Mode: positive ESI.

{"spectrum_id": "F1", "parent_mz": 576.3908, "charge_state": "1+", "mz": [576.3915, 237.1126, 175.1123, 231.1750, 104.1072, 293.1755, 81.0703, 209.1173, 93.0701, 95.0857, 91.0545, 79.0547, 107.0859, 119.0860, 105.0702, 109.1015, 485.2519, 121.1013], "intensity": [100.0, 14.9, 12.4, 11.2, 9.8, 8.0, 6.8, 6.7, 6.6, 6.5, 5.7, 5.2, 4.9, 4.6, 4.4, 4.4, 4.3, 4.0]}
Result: Ion formula C33H54NO7+; adduct and structure open. Retention 663 s.
Peak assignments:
79.0547: C6H7+
81.0703: C6H9+
91.0545: C7H7+
93.0701: C7H9+
95.0857: C7H11+
105.0702: C8H9+
107.0859: C8H11+
109.1015: C8H13+
119.0860: C9H11+
121.1013: C9H13+
175.1123: C12H15O+
209.1173: C12H17O3+
231.1750: C16H23O+
237.1126: C13H17O4+
293.1755: C17H25O4+
576.3915: C33H54NO7+ precursor

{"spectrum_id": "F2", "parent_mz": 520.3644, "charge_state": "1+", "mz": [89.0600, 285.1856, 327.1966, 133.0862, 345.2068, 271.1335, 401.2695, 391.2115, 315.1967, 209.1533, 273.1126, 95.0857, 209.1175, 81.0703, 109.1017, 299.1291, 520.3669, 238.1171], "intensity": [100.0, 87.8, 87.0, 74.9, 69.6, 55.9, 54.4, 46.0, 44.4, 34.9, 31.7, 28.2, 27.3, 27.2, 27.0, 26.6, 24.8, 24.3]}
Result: Ion formula C30H50NO6+; adduct and structure open. Retention 663 s.
Peak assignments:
81.0703: C6H9+
95.0857: C7H11+
109.1017: C8H13+
209.1175: C12H17O3+
209.1533: C13H21O2+
271.1335: C17H19O3+
273.1126: C16H17O4+
285.1856: C19H25O2+
315.1967: C20H27O3+
345.2068: C21H29O4+
391.2115: C22H31O6+
401.2695: C25H37O4+
520.3669: C30H50NO6+ precursor

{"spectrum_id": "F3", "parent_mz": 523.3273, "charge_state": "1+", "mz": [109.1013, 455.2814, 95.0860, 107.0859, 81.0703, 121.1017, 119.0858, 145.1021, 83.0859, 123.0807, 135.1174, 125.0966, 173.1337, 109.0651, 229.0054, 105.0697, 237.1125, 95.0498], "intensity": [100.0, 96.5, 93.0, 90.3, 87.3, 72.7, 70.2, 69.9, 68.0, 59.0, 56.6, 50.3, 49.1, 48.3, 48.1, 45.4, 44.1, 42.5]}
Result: Ion formula C29H47O8+; adduct and structure open. Retention 668 s.
Chance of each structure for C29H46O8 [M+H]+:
CCC(OC)C(C)C1OC1C(O)C(C)C=CC=C(C)C1OC(=O)CC(O)CCC(C)(O)C(=O)C=CC1C, p=0.38
other, p=0.62
Peak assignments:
81.0703: C6H9+
83.0859: C6H11+
95.0498: C6H7O+
95.0860: C7H11+
105.0697: C8H9+
107.0859: C8H11+
109.0651: C7H9O+
109.1013: C8H13+
119.0858: C9H11+
121.1017: C9H13+
123.0807: C8H11O+
125.0966: C8H13O+
135.1174: C10H15+
145.1021: C11H13+
173.1337: C13H17+
237.1125: C13H17O4+

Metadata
Source given for the study: environmental samples
Acquired on: Q Exactive
Preparation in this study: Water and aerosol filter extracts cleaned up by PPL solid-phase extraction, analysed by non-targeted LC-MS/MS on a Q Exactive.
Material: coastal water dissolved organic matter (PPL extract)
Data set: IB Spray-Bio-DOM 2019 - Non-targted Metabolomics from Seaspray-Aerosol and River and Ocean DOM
